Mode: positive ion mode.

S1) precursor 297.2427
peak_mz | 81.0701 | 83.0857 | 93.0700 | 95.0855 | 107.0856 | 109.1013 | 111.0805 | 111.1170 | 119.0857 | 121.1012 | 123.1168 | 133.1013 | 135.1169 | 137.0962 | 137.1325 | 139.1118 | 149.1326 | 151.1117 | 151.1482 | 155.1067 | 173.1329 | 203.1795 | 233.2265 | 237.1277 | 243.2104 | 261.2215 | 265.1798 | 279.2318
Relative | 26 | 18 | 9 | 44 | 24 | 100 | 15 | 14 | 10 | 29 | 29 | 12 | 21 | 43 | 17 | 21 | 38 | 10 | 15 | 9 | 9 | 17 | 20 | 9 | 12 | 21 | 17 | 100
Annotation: The ion is C18H33O3+. (p = 1.00). Retention time: 10.3 min.

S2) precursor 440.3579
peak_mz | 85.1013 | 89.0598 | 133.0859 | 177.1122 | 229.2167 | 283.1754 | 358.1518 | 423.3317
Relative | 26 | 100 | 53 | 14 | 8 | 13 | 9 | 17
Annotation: Ion C22H50NO7+, likely [M+NH4]+ of C22H46O7; structure open. Likely class: Organooxygen compounds. (p = 0.99). Retention time: 10.4 min.
Candidates for C22H46O7 [M+NH4]+, with the chance of each: 0.45 CCCCCCCCCCOCCOCCOCCOCCOCCOCCO | 0.06 CC(C)CCCCCCCOCCOCCOCCOCCOCCOCCO | 0.49 other

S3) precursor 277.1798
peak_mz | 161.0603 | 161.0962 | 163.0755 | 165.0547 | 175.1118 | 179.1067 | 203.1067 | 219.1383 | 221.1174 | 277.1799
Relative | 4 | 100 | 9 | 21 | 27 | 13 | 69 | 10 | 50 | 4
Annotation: The ion is C17H25O3+. (p = 1.00). Retention time: 10.4 min.

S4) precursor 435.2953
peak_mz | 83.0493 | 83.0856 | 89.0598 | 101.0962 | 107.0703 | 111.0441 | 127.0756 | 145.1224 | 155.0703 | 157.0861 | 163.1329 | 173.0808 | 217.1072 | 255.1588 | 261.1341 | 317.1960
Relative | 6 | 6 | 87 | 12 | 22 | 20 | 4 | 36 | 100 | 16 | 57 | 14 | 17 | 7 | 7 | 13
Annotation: Level 2: Bis[2-(2-butoxyethoxy)ethyl] hexandioate | C22H42O8 | [M+H]+ | CCCCOCCOCCOC(=O)CCCCC(=O)OCCOCCOCCCC Stereochemistry is not determined. Retention time: 10.4 min.

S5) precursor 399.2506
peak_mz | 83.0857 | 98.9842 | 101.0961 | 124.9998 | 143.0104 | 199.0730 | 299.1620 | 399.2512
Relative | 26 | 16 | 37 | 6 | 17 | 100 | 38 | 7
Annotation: Neutral formula C18H39O7P ([M+H]+); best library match Tri(butoxyethyl)phosphate, SMILES CCCCOCCOP(=O)(OCCOCCCC)OCCOCCCC. (Organic phosphoric acids and derivatives). Retention time: 10.4 min.

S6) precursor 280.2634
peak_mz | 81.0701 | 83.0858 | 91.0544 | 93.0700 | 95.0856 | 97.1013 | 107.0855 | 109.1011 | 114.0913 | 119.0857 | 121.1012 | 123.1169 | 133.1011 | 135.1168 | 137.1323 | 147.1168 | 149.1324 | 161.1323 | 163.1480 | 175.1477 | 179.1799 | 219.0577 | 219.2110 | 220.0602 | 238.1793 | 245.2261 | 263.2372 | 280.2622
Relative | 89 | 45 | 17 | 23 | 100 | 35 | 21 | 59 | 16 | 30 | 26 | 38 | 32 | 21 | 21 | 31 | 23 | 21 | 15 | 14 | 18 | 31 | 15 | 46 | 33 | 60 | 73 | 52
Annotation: The ion is C18H34NO+. (p = 0.99). Retention time: 10.5 min.

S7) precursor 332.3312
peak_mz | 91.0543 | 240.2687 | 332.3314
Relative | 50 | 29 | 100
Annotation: Benzyl-dimethyl-tetradecylammonium, CCCCCCCCCCCCCC[N+](C)(C)Cc1ccccc1 or a close isomer (C23H42N, [M]+). Likely class: Benzene and substituted derivatives. (p = 0.99). Retention time: 10.6 min.
Candidates for C23H42N [M]+, with the chance of each: 0.99 Benzyl-dimethyl-tetradecylammonium, CCCCCCCCCCCCCC[N+](C)(C)Cc1ccccc1 | 0.01 other

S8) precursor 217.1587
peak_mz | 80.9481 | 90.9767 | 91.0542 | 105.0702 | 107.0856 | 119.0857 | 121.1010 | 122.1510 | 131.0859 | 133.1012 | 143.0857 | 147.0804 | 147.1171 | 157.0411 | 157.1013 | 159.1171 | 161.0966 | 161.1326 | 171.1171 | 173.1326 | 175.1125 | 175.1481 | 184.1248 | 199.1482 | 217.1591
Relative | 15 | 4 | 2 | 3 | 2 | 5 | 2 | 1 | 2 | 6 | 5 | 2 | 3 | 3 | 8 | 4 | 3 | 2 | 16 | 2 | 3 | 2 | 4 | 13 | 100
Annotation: The ion is C15H21O+. (p = 1.00). Retention time: 10.7 min.

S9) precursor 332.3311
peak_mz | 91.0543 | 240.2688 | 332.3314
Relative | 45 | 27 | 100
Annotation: The ion is C23H42N+. Likely class: Benzene and substituted derivatives. (p = 1.00). Retention time: 10.8 min.

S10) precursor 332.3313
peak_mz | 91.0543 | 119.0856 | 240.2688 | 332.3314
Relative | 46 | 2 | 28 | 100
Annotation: Benzyl-dimethyl-tetradecylammonium, CCCCCCCCCCCCCC[N+](C)(C)Cc1ccccc1 or a close isomer (C23H42N, [M]+). Likely class: Benzene and substituted derivatives. (p = 0.97). Retention time: 10.9 min.
Candidates for C23H42N [M]+, with the chance of each: 0.97 Benzyl-dimethyl-tetradecylammonium, CCCCCCCCCCCCCC[N+](C)(C)Cc1ccccc1 | 0.03 other

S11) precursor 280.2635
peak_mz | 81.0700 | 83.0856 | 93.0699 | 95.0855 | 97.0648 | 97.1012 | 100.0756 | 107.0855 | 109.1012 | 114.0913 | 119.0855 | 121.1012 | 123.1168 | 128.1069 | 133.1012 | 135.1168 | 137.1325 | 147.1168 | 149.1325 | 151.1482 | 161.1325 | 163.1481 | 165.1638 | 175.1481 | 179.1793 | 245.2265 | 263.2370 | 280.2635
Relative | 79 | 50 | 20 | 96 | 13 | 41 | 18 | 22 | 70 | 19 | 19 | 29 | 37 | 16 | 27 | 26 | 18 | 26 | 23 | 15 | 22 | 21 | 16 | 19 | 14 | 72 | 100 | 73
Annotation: The ion is C18H34NO+. Likely class: Fatty Acyls. (p = 0.99). Retention time: 10.9 min.

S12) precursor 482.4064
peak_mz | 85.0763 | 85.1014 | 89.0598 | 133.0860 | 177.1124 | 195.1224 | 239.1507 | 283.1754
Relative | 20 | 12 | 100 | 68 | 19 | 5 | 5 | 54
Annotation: Ion C25H56NO7+, likely [M+NH4]+ of C25H52O7; structure open. Likely class: Organooxygen compounds. (p = 0.97). Retention time: 11.1 min.
Candidates for C25H52O7 [M+NH4]+, with the chance of each: 0.30 CCCCCCCCCCCCCOCCOCCOCCOCCOCCOCCO | 0.09 CC(C)CCCCCCCCCCOCCOCCOCCOCCOCCOCCO | 0.61 other

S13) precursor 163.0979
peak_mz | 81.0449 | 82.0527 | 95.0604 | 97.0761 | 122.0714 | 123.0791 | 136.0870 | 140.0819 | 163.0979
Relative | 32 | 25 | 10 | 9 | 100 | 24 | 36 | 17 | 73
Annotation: The ion is C8H11N4+. (p = 1.00). Retention time: 11.1 min.

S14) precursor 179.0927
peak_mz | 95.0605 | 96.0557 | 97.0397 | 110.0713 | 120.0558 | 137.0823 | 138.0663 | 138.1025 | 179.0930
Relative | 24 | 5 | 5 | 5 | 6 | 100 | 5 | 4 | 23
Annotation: The ion is C8H11N4O+. (p = 1.00). Retention time: 11.1 min.

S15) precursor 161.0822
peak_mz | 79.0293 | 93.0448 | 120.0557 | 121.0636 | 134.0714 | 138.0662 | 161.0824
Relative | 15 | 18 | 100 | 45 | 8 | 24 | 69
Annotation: The ion is C8H9N4+. (p = 1.00). Retention time: 11.2 min.

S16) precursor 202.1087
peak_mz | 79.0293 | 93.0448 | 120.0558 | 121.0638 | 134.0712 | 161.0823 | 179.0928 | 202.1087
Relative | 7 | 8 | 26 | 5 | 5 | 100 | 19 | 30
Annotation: The ion is C10H12N5+. (p = 0.99). Retention time: 11.2 min.

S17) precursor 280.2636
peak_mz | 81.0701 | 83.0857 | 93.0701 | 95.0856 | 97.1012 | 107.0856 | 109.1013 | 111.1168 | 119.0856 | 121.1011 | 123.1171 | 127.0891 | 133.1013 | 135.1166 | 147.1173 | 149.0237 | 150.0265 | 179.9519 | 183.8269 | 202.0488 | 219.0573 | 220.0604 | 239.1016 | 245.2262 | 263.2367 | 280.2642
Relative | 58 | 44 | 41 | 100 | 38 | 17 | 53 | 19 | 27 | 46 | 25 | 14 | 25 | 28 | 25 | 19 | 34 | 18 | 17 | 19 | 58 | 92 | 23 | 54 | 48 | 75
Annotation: The ion is C18H34NO+. (p = 0.90). Retention time: 11.2 min.

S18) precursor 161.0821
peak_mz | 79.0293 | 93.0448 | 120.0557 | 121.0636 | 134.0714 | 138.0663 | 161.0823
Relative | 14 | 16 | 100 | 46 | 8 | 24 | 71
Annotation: The ion is C8H9N4+. (p = 1.00). Retention time: 11.3 min.

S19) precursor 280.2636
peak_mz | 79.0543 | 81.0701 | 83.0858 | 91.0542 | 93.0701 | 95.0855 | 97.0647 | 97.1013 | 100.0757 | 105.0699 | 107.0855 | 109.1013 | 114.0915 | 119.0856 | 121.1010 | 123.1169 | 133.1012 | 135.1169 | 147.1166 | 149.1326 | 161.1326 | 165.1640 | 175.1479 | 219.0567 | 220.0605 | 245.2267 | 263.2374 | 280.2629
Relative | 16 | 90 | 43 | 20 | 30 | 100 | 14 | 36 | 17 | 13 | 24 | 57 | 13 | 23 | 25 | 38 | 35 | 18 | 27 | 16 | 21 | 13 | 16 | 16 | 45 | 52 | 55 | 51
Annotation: The ion is C18H34NO+. (p = 0.99). Retention time: 11.3 min.

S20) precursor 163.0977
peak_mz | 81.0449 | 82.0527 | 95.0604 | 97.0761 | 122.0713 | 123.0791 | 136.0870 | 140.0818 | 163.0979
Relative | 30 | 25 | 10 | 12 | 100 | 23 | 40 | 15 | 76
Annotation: The ion is C8H11N4+. (p = 1.00). Retention time: 11.3 min.

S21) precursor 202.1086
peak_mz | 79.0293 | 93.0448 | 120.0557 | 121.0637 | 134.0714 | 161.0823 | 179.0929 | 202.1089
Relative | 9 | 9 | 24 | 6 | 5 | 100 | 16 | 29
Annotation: The ion is C10H12N5+. (p = 0.99). Retention time: 11.3 min.

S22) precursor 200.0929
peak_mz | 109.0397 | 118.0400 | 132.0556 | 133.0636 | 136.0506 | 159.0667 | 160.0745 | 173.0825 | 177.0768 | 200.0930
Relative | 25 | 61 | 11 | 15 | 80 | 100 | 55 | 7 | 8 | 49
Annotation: The ion is C10H10N5+. (p = 0.93). Retention time: 11.3 min.

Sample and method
Source given for the study: environmental samples
Instrument: Q Exactive
Material: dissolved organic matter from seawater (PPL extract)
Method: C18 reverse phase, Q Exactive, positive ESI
Extract: solid phase extraction (PPL), methanol
Title: Lab ETNP 2017 and 2018
Repository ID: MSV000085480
